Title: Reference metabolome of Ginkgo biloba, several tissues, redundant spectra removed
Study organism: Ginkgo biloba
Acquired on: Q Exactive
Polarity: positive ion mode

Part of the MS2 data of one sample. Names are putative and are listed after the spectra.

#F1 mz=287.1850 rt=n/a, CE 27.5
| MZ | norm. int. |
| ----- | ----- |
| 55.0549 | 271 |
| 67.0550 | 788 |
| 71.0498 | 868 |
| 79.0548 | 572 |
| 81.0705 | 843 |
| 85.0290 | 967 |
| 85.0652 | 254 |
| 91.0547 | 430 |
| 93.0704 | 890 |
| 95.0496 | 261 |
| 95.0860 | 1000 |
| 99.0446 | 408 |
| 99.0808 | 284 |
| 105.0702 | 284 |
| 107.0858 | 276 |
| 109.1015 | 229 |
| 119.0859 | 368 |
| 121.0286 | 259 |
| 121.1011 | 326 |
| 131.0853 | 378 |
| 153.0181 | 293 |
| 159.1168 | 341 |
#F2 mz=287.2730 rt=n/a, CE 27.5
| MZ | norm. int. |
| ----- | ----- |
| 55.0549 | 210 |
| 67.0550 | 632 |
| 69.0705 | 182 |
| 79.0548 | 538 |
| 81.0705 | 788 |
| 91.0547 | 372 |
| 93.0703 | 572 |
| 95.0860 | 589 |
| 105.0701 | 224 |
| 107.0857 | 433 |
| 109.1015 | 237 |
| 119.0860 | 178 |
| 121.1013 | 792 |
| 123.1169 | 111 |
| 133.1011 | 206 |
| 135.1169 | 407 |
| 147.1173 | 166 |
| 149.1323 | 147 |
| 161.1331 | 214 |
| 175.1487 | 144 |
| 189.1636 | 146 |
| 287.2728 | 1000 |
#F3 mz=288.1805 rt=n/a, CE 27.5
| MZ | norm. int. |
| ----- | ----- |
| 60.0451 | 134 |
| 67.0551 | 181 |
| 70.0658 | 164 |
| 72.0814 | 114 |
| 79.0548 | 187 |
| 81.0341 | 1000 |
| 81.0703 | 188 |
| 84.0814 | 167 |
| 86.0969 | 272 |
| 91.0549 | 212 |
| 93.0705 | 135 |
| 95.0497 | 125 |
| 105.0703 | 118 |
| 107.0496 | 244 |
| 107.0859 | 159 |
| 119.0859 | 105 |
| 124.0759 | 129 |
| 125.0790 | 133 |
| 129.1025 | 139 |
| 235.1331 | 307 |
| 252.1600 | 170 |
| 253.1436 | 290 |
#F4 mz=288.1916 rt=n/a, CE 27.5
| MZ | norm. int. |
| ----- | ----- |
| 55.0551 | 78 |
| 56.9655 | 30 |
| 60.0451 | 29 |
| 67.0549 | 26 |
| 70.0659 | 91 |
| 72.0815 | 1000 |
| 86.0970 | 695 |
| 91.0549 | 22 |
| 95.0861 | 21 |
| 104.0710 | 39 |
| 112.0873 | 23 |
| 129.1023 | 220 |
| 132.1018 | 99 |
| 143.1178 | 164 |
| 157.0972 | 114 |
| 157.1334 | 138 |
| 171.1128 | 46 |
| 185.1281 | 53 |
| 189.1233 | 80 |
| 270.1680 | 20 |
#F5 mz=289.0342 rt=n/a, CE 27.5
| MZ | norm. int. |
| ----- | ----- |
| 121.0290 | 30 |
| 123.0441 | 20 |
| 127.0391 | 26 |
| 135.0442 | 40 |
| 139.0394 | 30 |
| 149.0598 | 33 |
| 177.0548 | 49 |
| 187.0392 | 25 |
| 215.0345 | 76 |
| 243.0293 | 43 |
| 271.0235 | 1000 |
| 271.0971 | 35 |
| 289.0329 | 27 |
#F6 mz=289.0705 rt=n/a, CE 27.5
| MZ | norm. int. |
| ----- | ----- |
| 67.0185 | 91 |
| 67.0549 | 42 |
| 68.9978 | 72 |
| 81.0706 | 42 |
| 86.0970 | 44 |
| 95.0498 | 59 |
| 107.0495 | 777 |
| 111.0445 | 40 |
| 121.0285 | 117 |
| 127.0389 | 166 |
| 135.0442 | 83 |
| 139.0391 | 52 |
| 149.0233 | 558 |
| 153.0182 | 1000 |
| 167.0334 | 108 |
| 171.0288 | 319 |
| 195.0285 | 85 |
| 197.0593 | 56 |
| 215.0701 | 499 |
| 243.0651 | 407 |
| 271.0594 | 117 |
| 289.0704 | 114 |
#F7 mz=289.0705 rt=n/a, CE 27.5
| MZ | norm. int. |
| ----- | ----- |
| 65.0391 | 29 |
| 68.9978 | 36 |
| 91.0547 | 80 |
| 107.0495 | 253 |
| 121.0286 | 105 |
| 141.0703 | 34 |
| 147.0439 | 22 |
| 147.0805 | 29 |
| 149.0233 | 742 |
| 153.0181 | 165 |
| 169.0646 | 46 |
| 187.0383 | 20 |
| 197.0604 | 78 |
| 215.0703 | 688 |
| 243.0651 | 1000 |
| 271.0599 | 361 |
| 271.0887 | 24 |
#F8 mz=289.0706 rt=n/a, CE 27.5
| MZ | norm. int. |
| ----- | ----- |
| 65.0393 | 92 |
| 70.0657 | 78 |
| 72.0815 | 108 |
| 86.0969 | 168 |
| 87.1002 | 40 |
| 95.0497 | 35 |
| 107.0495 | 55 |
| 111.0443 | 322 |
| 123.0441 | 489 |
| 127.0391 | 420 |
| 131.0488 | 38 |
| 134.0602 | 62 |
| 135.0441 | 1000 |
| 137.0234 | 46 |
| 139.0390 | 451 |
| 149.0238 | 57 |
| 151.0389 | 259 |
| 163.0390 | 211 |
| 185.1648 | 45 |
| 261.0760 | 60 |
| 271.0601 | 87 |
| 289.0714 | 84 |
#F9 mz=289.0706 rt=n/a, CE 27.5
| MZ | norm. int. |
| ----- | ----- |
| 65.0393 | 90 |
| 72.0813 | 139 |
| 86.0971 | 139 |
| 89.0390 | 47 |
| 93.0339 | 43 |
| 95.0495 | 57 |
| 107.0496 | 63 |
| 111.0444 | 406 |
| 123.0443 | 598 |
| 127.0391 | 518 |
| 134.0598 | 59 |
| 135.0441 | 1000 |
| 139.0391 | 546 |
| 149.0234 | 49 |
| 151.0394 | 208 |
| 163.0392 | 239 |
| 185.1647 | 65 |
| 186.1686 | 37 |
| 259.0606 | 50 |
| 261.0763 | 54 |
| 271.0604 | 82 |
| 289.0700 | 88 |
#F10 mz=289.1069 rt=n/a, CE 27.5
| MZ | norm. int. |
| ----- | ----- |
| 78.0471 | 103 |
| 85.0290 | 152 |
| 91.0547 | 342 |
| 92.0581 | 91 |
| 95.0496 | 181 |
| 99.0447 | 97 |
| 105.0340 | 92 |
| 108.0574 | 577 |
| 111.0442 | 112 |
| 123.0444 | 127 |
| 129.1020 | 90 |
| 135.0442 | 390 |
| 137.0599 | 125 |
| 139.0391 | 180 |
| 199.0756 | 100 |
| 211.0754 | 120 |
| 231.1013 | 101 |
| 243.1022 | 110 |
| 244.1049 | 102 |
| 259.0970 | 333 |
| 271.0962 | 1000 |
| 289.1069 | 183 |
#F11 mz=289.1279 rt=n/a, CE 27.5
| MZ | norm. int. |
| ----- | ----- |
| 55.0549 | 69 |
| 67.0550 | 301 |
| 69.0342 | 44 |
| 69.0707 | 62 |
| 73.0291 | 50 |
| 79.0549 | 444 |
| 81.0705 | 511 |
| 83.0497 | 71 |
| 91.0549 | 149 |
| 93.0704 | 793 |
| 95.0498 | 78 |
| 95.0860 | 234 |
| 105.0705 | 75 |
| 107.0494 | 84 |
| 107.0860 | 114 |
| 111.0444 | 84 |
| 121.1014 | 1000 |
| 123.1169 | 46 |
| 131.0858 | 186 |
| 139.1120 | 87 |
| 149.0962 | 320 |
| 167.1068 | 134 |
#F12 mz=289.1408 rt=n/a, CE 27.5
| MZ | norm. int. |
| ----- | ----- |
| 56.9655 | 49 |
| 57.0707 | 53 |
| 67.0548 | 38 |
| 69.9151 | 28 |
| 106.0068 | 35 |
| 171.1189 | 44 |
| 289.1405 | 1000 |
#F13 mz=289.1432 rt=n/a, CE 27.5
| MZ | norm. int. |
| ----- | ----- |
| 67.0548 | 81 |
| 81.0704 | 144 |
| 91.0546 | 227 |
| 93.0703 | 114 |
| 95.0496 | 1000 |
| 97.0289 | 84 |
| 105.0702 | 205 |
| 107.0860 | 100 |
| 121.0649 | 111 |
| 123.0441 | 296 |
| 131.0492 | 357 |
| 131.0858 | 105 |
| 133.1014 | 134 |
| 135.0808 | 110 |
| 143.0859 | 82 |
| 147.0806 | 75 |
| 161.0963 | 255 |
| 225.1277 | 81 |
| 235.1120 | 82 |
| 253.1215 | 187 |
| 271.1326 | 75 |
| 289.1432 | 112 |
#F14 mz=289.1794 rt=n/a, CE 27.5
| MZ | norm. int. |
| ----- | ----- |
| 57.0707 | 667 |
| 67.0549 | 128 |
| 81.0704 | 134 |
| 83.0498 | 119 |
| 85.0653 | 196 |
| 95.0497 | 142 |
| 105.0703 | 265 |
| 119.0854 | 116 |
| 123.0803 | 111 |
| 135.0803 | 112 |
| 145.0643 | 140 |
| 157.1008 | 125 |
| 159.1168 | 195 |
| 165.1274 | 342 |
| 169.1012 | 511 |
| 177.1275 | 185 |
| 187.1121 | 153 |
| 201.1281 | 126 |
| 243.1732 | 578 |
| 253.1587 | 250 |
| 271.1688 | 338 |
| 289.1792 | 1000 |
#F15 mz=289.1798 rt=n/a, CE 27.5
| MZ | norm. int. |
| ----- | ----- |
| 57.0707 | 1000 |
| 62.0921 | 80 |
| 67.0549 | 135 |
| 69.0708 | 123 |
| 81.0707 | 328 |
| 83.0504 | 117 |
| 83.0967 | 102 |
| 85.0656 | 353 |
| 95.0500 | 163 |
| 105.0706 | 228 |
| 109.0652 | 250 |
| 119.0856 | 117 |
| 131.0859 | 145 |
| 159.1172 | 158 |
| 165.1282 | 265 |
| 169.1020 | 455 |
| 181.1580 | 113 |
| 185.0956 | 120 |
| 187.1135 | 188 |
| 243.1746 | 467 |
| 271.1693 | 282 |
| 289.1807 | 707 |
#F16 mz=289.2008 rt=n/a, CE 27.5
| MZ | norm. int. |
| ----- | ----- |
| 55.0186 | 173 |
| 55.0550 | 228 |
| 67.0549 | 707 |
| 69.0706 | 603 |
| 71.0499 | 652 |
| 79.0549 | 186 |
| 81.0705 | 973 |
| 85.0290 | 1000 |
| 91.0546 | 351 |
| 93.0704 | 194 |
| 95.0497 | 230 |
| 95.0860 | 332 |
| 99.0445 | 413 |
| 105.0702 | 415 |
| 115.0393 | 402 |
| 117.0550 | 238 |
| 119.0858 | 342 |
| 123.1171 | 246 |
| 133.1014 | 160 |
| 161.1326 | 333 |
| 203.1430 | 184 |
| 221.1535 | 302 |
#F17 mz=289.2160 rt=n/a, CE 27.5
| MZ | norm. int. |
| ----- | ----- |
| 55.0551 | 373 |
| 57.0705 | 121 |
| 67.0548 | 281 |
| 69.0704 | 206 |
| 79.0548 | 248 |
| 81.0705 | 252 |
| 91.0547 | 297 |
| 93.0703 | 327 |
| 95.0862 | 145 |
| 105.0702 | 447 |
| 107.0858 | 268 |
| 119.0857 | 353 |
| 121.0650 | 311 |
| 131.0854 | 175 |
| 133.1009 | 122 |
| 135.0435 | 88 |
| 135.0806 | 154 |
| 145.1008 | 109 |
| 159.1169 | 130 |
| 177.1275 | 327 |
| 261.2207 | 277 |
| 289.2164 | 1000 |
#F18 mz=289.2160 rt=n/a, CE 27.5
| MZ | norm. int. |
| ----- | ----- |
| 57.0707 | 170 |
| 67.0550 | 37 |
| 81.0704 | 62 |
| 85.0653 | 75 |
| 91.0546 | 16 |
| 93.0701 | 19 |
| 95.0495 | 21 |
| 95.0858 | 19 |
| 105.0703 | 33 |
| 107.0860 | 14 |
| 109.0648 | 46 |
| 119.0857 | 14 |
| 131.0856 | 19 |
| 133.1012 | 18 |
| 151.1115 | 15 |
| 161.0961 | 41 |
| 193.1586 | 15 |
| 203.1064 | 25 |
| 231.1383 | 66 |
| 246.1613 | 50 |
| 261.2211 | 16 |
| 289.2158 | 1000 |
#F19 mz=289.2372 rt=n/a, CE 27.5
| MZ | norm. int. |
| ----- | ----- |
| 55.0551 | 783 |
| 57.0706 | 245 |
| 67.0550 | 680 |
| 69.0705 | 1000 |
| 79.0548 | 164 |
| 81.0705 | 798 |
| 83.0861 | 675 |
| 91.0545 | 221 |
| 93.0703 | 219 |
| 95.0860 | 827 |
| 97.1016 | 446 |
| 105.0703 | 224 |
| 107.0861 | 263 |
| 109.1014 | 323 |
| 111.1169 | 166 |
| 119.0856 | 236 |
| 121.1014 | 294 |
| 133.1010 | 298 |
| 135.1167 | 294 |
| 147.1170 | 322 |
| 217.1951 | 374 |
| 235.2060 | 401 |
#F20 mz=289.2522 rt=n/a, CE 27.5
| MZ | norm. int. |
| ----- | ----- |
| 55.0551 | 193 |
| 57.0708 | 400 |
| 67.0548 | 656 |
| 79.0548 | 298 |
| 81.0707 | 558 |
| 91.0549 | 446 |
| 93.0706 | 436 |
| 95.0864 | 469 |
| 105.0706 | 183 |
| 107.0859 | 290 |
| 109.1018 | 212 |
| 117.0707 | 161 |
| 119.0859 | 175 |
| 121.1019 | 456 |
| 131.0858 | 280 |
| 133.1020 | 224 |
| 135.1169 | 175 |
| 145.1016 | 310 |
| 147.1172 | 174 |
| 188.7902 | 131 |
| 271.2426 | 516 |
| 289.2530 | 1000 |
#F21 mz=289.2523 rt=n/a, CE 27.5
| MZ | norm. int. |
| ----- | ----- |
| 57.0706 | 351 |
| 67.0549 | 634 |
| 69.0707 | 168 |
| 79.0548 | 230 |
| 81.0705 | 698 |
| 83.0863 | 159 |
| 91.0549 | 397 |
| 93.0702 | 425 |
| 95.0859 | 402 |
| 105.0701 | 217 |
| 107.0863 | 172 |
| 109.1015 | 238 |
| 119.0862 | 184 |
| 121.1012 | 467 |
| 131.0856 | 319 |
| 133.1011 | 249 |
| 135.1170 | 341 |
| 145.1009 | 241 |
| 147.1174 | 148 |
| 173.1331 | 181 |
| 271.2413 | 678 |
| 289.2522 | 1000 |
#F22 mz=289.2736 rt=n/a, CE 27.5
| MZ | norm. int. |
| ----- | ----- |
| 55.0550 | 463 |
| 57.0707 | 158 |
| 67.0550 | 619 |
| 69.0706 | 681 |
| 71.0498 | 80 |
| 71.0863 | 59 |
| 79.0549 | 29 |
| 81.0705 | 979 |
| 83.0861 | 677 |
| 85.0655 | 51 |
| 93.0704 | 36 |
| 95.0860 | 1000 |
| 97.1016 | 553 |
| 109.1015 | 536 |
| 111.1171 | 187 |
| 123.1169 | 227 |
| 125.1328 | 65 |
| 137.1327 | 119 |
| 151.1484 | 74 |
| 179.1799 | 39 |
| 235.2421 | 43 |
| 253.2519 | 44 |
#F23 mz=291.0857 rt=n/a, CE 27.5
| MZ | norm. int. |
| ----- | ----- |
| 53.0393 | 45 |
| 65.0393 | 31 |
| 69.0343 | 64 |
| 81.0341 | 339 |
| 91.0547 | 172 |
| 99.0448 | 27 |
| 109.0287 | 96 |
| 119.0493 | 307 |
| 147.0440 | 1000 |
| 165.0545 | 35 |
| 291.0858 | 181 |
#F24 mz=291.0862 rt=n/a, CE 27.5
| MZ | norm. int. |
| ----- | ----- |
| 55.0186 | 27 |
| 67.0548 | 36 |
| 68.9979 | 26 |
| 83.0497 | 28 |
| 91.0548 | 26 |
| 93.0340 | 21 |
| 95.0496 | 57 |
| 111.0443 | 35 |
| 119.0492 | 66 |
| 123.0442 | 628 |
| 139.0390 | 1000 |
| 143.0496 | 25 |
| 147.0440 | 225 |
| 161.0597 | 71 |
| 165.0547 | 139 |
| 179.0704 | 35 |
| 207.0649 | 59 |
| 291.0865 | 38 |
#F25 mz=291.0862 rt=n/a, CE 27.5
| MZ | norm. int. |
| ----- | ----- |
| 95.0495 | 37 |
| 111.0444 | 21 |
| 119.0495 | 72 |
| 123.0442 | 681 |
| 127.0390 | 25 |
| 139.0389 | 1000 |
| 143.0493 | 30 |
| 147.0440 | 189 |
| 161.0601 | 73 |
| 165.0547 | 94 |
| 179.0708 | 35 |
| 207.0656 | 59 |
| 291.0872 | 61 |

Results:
F1 (287.1850): Ion formula probably C15H27O5+. Estimated probability 0.83.
Annotated peaks: m/z 159.1168 C12H15+; m/z 131.0853 C10H11+; m/z 121.1011 C9H13+; m/z 121.0286 C7H5O2+; m/z 119.0859 C9H11+; m/z 109.1015 C8H13+; m/z 107.0858 C8H11+; m/z 105.0702 C8H9+; m/z 99.0808 C6H11O+; m/z 99.0446 C5H7O2+; m/z 95.0860 C7H11+; m/z 95.0496 C6H7O+; m/z 93.0704 C7H9+; m/z 91.0547 C7H7+; m/z 85.0652 C5H9O+; m/z 85.0290 C4H5O2+; m/z 81.0705 C6H9+; m/z 79.0548 C6H7+; m/z 71.0498 C4H7O+; m/z 67.0550 C5H7+; m/z 55.0549 C4H7+
F2 (287.2730): Composition C21H35+; not identified further. Estimated probability 0.99.
Annotated peaks: m/z 287.2728 C21H35+ precursor; m/z 189.1636 C14H21+ loss of C7H14; m/z 175.1487 C13H19+; m/z 161.1331 C12H17+; m/z 149.1323 C11H17+; m/z 147.1173 C11H15+; m/z 135.1169 C10H15+; m/z 133.1011 C10H13+; m/z 123.1169 C9H15+; m/z 121.1013 C9H13+; m/z 119.0860 C9H11+; m/z 109.1015 C8H13+; m/z 107.0857 C8H11+; m/z 105.0701 C8H9+; m/z 95.0860 C7H11+; m/z 93.0703 C7H9+; m/z 91.0547 C7H7+; m/z 81.0705 C6H9+; m/z 79.0548 C6H7+; m/z 69.0705 C5H9+; m/z 67.0550 C5H7+; m/z 55.0549 C4H7+
F3 (288.1805): Composition C14H26NO5+; not identified further.
Annotated peaks: m/z 253.1436 C14H21O4+ loss of H2O + NH3; m/z 252.1600 C14H22NO3+ loss of 2 H2O; m/z 235.1331 C14H19O3+ loss of 2 H2O + NH3; m/z 124.0759 C7H10NO+; m/z 119.0859 C9H11+; m/z 107.0859 C8H11+; m/z 107.0496 C7H7O+; m/z 105.0703 C8H9+; m/z 95.0497 C6H7O+; m/z 93.0705 C7H9+; m/z 91.0549 C7H7+; m/z 86.0969 C5H12N+; m/z 84.0814 C5H10N+; m/z 81.0703 C6H9+; m/z 81.0341 C5H5O+; m/z 79.0548 C6H7+; m/z 72.0814 C4H10N+; m/z 70.0658 C4H8N+; m/z 67.0551 C5H7+; m/z 60.0451 C2H6NO+
F4 (288.1916): C13H26N3O4+; most likely C13H25N3O4 as [M+H]+. No structure assigned. Likely class: Polypeptides.
Annotated peaks: m/z 189.1233 C8H17N2O3+ loss of C5H9NO; m/z 185.1281 C9H17N2O2+; m/z 171.1128 C8H15N2O2+; m/z 157.1334 C8H17N2O+; m/z 157.0972 C7H13N2O2+; m/z 143.1178 C7H15N2O+; m/z 132.1018 C6H14NO2+; m/z 129.1023 C6H13N2O+; m/z 86.0970 C5H12N+; m/z 72.0815 C4H10N+; m/z 70.0659 C4H8N+; m/z 55.0551 C4H7+
Structure candidates for C13H25N3O4 [M+H]+, most likely first: Val-Gly-Ile, CCC(C)C(NC(=O)CNC(=O)C(N)C(C)C)C(=O)O, p=0.36; Val-Gly-Leu, CC(C)CC(NC(=O)CNC(=O)C(N)C(C)C)C(=O)O, p=0.09; other, p=0.55
F5 (289.0342): Composition C14H9O7+; not identified further.
Annotated peaks: m/z 289.0329 C14H9O7+ precursor; m/z 243.0293 C13H7O5+ loss of CH2O2; m/z 215.0345 C12H7O4+ loss of C2H2O3
F6 (289.0705): C15H12O6, [M+H]+: Dihydrokaempferol or an isomer (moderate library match). c12cc(O)cc(O)c1C(=O)C(O)C(c1ccc(O)cc1)O2. Belongs to Phenylpropanoids and polyketides / Flavonoids.
Annotated peaks: m/z 289.0704 C15H13O6+ precursor; m/z 243.0651 C14H11O4+ loss of CH2O2; m/z 215.0701 C13H11O3+ loss of C2H2O3; m/z 197.0593 C13H9O2+ loss of C2H4O4; m/z 195.0285 C9H7O5+ loss of C6H6O; m/z 167.0334 C8H7O4+; m/z 153.0182 C7H5O4+; m/z 149.0233 C8H5O3+; m/z 139.0391 C7H7O3+; m/z 135.0442 C8H7O2+; m/z 127.0389 C6H7O3+; m/z 121.0285 C7H5O2+; m/z 111.0445 C6H7O2+; m/z 107.0495 C7H7O+
F7 (289.0705): [M+H]+ of C15H12O6. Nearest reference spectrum Dihydrokaempferol, O=C1c2c(O)cc(O)cc2OC(c2ccc(O)cc2)C1O; the fit is partial, so an isomer is as likely. Ambiguous: Maesopsin (O=C1c2c(O)cc(O)cc2OC1(O)Cc1ccc(O)cc1) fits too. Compound class: Phenylpropanoids and polyketides > Flavonoids.
Annotated peaks: m/z 271.0599 C15H11O5+ loss of H2O; m/z 243.0651 C14H11O4+ loss of CH2O2; m/z 215.0703 C13H11O3+ loss of C2H2O3; m/z 197.0604 C13H9O2+ loss of C2H4O4; m/z 153.0181 C7H5O4+; m/z 149.0233 C8H5O3+; m/z 121.0286 C7H5O2+; m/z 107.0495 C7H7O+
F8 (289.0706): Level 4: C15H12O6 | [M+H]+.
Annotated peaks: m/z 289.0714 C15H13O6+ precursor; m/z 271.0601 C15H11O5+ loss of H2O; m/z 261.0760 C14H13O5+ loss of CO; m/z 163.0390 C9H7O3+; m/z 151.0389 C8H7O3+; m/z 149.0238 C8H5O3+; m/z 139.0390 C7H7O3+; m/z 137.0234 C7H5O3+; m/z 135.0441 C8H7O2+; m/z 127.0391 C6H7O3+; m/z 123.0441 C7H7O2+; m/z 111.0443 C6H7O2+; m/z 107.0495 C7H7O+; m/z 65.0393 C5H5+
F9 (289.0706): Formula C15H12O6 ([M+H]+), rings plus double bonds: 10. No structure assigned.
Annotated peaks: m/z 289.0700 C15H13O6+ precursor; m/z 271.0604 C15H11O5+ loss of H2O; m/z 261.0763 C14H13O5+ loss of CO; m/z 259.0606 C14H11O5+ loss of CH2O; m/z 163.0392 C9H7O3+; m/z 151.0394 C8H7O3+; m/z 149.0234 C8H5O3+; m/z 139.0391 C7H7O3+; m/z 135.0441 C8H7O2+; m/z 127.0391 C6H7O3+; m/z 123.0443 C7H7O2+; m/z 111.0444 C6H7O2+; m/z 107.0496 C7H7O+; m/z 95.0495 C6H7O+; m/z 93.0339 C6H5O+; m/z 89.0390 C7H5+; m/z 65.0393 C5H5+
F10 (289.1069): C16H17O5+; most likely C16H16O5 as [M+H]+. No structure assigned.
Annotated peaks: m/z 289.1069 C16H17O5+ precursor; m/z 271.0962 C16H15O4+ loss of H2O; m/z 259.0970 C15H15O4+ loss of CH2O; m/z 243.1022 C15H15O3+ loss of CH2O2; m/z 231.1013 C14H15O3+ loss of C2H2O2; m/z 211.0754 C14H11O2+ loss of C2H6O3; m/z 199.0756 C13H11O2+ loss of C3H6O3; m/z 139.0391 C7H7O3+; m/z 137.0599 C8H9O2+; m/z 135.0442 C8H7O2+; m/z 123.0444 C7H7O2+; m/z 111.0442 C6H7O2+; m/z 108.0574 C7H8O+•; m/z 105.0340 C7H5O+; m/z 99.0447 C5H7O2+; m/z 95.0496 C6H7O+; m/z 91.0547 C7H7+; m/z 85.0290 C4H5O2+; m/z 78.0471 C6H6+•
F11 (289.1279): C13H21O7+; most likely C13H20O7 as [M+H]+. No structure assigned.
Annotated peaks: m/z 167.1068 C10H15O2+; m/z 149.0962 C10H13O+; m/z 139.1120 C9H15O+; m/z 131.0858 C10H11+; m/z 123.1169 C9H15+; m/z 121.1014 C9H13+; m/z 111.0444 C6H7O2+; m/z 107.0860 C8H11+; m/z 107.0494 C7H7O+; m/z 105.0705 C8H9+; m/z 95.0860 C7H11+; m/z 95.0498 C6H7O+; m/z 93.0704 C7H9+; m/z 91.0549 C7H7+; m/z 83.0497 C5H7O+; m/z 81.0705 C6H9+; m/z 79.0549 C6H7+; m/z 73.0291 C3H5O2+; m/z 69.0707 C5H9+; m/z 69.0342 C4H5O+; m/z 67.0550 C5H7+; m/z 55.0549 C4H7+
F12 (289.1408): No confident match or formula.
F13 (289.1432): Composition C17H21O4+; not identified further. Estimated probability 0.98.
Annotated peaks: m/z 289.1432 C17H21O4+ precursor; m/z 271.1326 C17H19O3+ loss of H2O; m/z 235.1120 C17H15O+ loss of 3 H2O; m/z 225.1277 C16H17O+ loss of CH2O2 + H2O; m/z 161.0963 C11H13O+; m/z 147.0806 C10H11O+; m/z 143.0859 C11H11+; m/z 135.0808 C9H11O+; m/z 133.1014 C10H13+; m/z 131.0858 C10H11+; m/z 131.0492 C9H7O+; m/z 123.0441 C7H7O2+; m/z 121.0649 C8H9O+; m/z 107.0860 C8H11+; m/z 105.0702 C8H9+; m/z 97.0289 C5H5O2+; m/z 95.0496 C6H7O+; m/z 93.0703 C7H9+; m/z 91.0546 C7H7+; m/z 81.0704 C6H9+; m/z 67.0548 C5H7+
Structure candidates for C17H20O4 [M+H]+, most likely first: 2-[5-(2,5-dihydroxyphenyl)pentyl]benzene-1,4-diol, Oc1ccc(O)c(CCCCCc2cc(O)ccc2O)c1, p=0.08; 4-[5-(3,4-dihydroxyphenyl)pentyl]benzene-1,2-diol, Oc1ccc(CCCCCc2ccc(O)c(O)c2)cc1O, p=0.03; other, p=0.89
F14 (289.1794): Composition C18H25O3+; not identified further. Estimated probability 1.00.
Annotated peaks: m/z 289.1792 C18H25O3+ precursor; m/z 271.1688 C18H23O2+ loss of H2O; m/z 253.1587 C18H21O+ loss of 2 H2O; m/z 201.1281 C14H17O+ loss of C4H8O2; m/z 187.1121 C13H15O+; m/z 177.1275 C12H17O+; m/z 169.1012 C13H13+; m/z 165.1274 C11H17O+; m/z 159.1168 C12H15+; m/z 157.1008 C12H13+; m/z 145.0643 C10H9O+; m/z 135.0803 C9H11O+; m/z 123.0803 C8H11O+; m/z 119.0854 C9H11+; m/z 105.0703 C8H9+; m/z 95.0497 C6H7O+; m/z 85.0653 C5H9O+; m/z 83.0498 C5H7O+; m/z 81.0704 C6H9+; m/z 67.0549 C5H7+; m/z 57.0707 C4H9+
F15 (289.1798): Composition C18H25O3+; not identified further. Estimated probability 1.00.
Annotated peaks: m/z 289.1807 C18H25O3+ precursor; m/z 271.1693 C18H23O2+ loss of H2O; m/z 243.1746 C17H23O+ loss of CH2O2; m/z 185.0956 C13H13O+; m/z 181.1580 C12H21O+; m/z 169.1020 C13H13+; m/z 165.1282 C11H17O+; m/z 159.1172 C12H15+; m/z 131.0859 C10H11+; m/z 119.0856 C9H11+; m/z 109.0652 C7H9O+; m/z 105.0706 C8H9+; m/z 95.0500 C6H7O+; m/z 85.0656 C5H9O+; m/z 81.0707 C6H9+; m/z 69.0708 C5H9+; m/z 67.0549 C5H7+; m/z 57.0707 C4H9+
F16 (289.2008): C15H29O5+; most likely C15H28O5 as [M+H]+. No structure assigned.
Annotated peaks: m/z 221.1535 C14H21O2+ loss of CH8O3; m/z 203.1430 C14H19O+ loss of CH10O4; m/z 161.1326 C12H17+; m/z 133.1014 C10H13+; m/z 123.1171 C9H15+; m/z 119.0858 C9H11+; m/z 117.0550 C5H9O3+; m/z 115.0393 C5H7O3+; m/z 105.0702 C8H9+; m/z 99.0445 C5H7O2+; m/z 95.0860 C7H11+; m/z 95.0497 C6H7O+; m/z 93.0704 C7H9+; m/z 91.0546 C7H7+; m/z 85.0290 C4H5O2+; m/z 81.0705 C6H9+; m/z 79.0549 C6H7+; m/z 71.0499 C4H7O+; m/z 69.0706 C5H9+; m/z 67.0549 C5H7+; m/z 55.0550 C4H7+; m/z 55.0186 C3H3O+
F17 (289.2160): Composition C19H29O2+; not identified further.
Annotated peaks: m/z 289.2164 C19H29O2+ precursor; m/z 261.2207 C18H29O+ loss of CO; m/z 177.1275 C12H17O+; m/z 159.1169 C12H15+; m/z 145.1008 C11H13+; m/z 135.0806 C9H11O+; m/z 135.0435 C8H7O2+; m/z 133.1009 C10H13+; m/z 131.0854 C10H11+; m/z 121.0650 C8H9O+; m/z 119.0857 C9H11+; m/z 107.0858 C8H11+; m/z 105.0702 C8H9+; m/z 95.0862 C7H11+; m/z 93.0703 C7H9+; m/z 91.0547 C7H7+; m/z 81.0705 C6H9+; m/z 79.0548 C6H7+; m/z 69.0704 C5H9+; m/z 67.0548 C5H7+; m/z 57.0705 C4H9+; m/z 55.0551 C4H7+
F18 (289.2160): Composition C19H29O2+; not identified further.
Annotated peaks: m/z 289.2158 C19H29O2+ precursor; m/z 261.2211 C18H29O+ loss of CO; m/z 246.1613 C16H22O2+•; m/z 231.1383 C15H19O2+ loss of C4H10; m/z 203.1064 C13H15O2+ loss of C6H14; m/z 193.1586 C13H21O+ loss of C6H8O; m/z 161.0961 C11H13O+; m/z 151.1115 C10H15O+; m/z 133.1012 C10H13+; m/z 131.0856 C10H11+; m/z 119.0857 C9H11+; m/z 109.0648 C7H9O+; m/z 107.0860 C8H11+; m/z 105.0703 C8H9+; m/z 95.0858 C7H11+; m/z 95.0495 C6H7O+; m/z 93.0701 C7H9+; m/z 91.0546 C7H7+; m/z 85.0653 C5H9O+; m/z 81.0704 C6H9+; m/z 67.0550 C5H7+; m/z 57.0707 C4H9+
F19 (289.2372): C16H33O4+; most likely C16H32O4 as [M+H]+. No structure assigned. Estimated probability 0.94.
Annotated peaks: m/z 235.2060 C16H27O+ loss of 3 H2O; m/z 217.1951 C16H25+ loss of H8O4; m/z 147.1170 C11H15+; m/z 135.1167 C10H15+; m/z 133.1010 C10H13+; m/z 121.1014 C9H13+; m/z 119.0856 C9H11+; m/z 111.1169 C8H15+; m/z 109.1014 C8H13+; m/z 107.0861 C8H11+; m/z 105.0703 C8H9+; m/z 97.1016 C7H13+; m/z 95.0860 C7H11+; m/z 93.0703 C7H9+; m/z 91.0545 C7H7+; m/z 83.0861 C6H11+; m/z 81.0705 C6H9+; m/z 79.0548 C6H7+; m/z 69.0705 C5H9+; m/z 67.0550 C5H7+; m/z 57.0706 C4H9+; m/z 55.0551 C4H7+
Structure candidates for C16H32O4 [M+H]+, most likely first: 10,16-dihydroxyhexadecanoic acid, O=C(O)CCCCCCCCC(O)CCCCCCO, p=0.07; 6,16-dihydroxyhexadecanoic acid, O=C(O)CCCCC(O)CCCCCCCCCCO, p=0.04; other, p=0.89
F20 (289.2522): C20H33O+; most likely C20H32O as [M+H]+. No structure assigned. Estimated probability 0.91.
Annotated peaks: m/z 289.2530 C20H33O+ precursor; m/z 271.2426 C20H31+ loss of H2O; m/z 147.1172 C11H15+; m/z 145.1016 C11H13+; m/z 135.1169 C10H15+; m/z 133.1020 C10H13+; m/z 131.0858 C10H11+; m/z 121.1019 C9H13+; m/z 119.0859 C9H11+; m/z 117.0707 C9H9+; m/z 109.1018 C8H13+; m/z 107.0859 C8H11+; m/z 105.0706 C8H9+; m/z 95.0864 C7H11+; m/z 93.0706 C7H9+; m/z 91.0549 C7H7+; m/z 81.0707 C6H9+; m/z 79.0548 C6H7+; m/z 67.0548 C5H7+; m/z 57.0708 C4H9+; m/z 55.0551 C4H7+
F21 (289.2523): C20H33O+; most likely C20H32O as [M+H]+. No structure assigned. Estimated probability 0.92.
Annotated peaks: m/z 289.2522 C20H33O+ precursor; m/z 173.1331 C13H17+; m/z 147.1174 C11H15+; m/z 145.1009 C11H13+; m/z 135.1170 C10H15+; m/z 133.1011 C10H13+; m/z 131.0856 C10H11+; m/z 121.1012 C9H13+; m/z 119.0862 C9H11+; m/z 109.1015 C8H13+; m/z 107.0863 C8H11+; m/z 105.0701 C8H9+; m/z 95.0859 C7H11+; m/z 93.0702 C7H9+; m/z 91.0549 C7H7+; m/z 83.0863 C6H11+; m/z 81.0705 C6H9+; m/z 79.0548 C6H7+; m/z 69.0707 C5H9+; m/z 67.0549 C5H7+; m/z 57.0706 C4H9+
F22 (289.2736): C17H37O3+; most likely C17H36O3 as [M+H]+. No structure assigned. Likely class: Fatty Acyls. Estimated probability 0.99.
Annotated peaks: m/z 253.2519 C17H33O+ loss of 2 H2O; m/z 235.2421 C17H31+ loss of 3 H2O; m/z 151.1484 C11H19+; m/z 137.1327 C10H17+; m/z 125.1328 C9H17+; m/z 123.1169 C9H15+; m/z 111.1171 C8H15+; m/z 109.1015 C8H13+; m/z 97.1016 C7H13+; m/z 95.0860 C7H11+; m/z 85.0655 C5H9O+; m/z 83.0861 C6H11+; m/z 81.0705 C6H9+; m/z 71.0863 C5H11+; m/z 71.0498 C4H7O+; m/z 69.0706 C5H9+; m/z 67.0550 C5H7+; m/z 57.0707 C4H9+; m/z 55.0550 C4H7+
F23 (291.0857): Composition C15H15O6+; not identified further. Likely class: Cinnamic acids and derivatives. Estimated probability 0.99.
Annotated peaks: m/z 291.0858 C15H15O6+ precursor; m/z 147.0440 C9H7O2+; m/z 119.0493 C8H7O+; m/z 109.0287 C6H5O2+; m/z 91.0547 C7H7+; m/z 81.0341 C5H5O+; m/z 69.0343 C4H5O+; m/z 53.0393 C4H5+
F24 (291.0862): epicatechin, C15H14O6, [M+H]+, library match (level 2). SMILES Oc1cc(O)c2c(c1)OC(c1ccc(O)c(O)c1)C(O)C2 Could also be 3`,4,4`,5,7-Pentahydroxyflavan (Oc1cc(O)c2c(c1)OC(c1ccc(O)c(O)c1)CC2O). Class: Phenylpropanoids and polyketides / Flavonoids.
Annotated peaks: m/z 291.0865 C15H15O6+ precursor; m/z 207.0649 C11H11O4+ loss of C4H4O2; m/z 179.0704 C10H11O3+; m/z 165.0547 C9H9O3+; m/z 161.0597 C10H9O2+; m/z 147.0440 C9H7O2+; m/z 143.0496 C10H7O+; m/z 139.0390 C7H7O3+; m/z 123.0442 C7H7O2+; m/z 119.0492 C8H7O+; m/z 111.0443 C6H7O2+; m/z 95.0496 C6H7O+; m/z 93.0340 C6H5O+; m/z 91.0548 C7H7+; m/z 83.0497 C5H7O+; m/z 68.9979 C3HO2+; m/z 67.0548 C5H7+; m/z 55.0186 C3H3O+
F25 (291.0862): [M+H]+ of epicatechin (C15H14O6); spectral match. Oc1cc(O)c2c(c1)OC(c1ccc(O)c(O)c1)C(O)C2 The isomer 3`,4,4`,5,7-Pentahydroxyflavan (Oc1cc(O)c2c(c1)OC(c1ccc(O)c(O)c1)CC2O) fits about as well. Class: Phenylpropanoids and polyketides > Flavonoids.
Annotated peaks: m/z 291.0872 C15H15O6+ precursor; m/z 207.0656 C11H11O4+ loss of C4H4O2; m/z 179.0708 C10H11O3+; m/z 165.0547 C9H9O3+; m/z 161.0601 C10H9O2+; m/z 147.0440 C9H7O2+; m/z 143.0493 C10H7O+; m/z 139.0389 C7H7O3+; m/z 127.0390 C6H7O3+; m/z 123.0442 C7H7O2+; m/z 119.0495 C8H7O+; m/z 111.0444 C6H7O2+; m/z 95.0495 C6H7O+
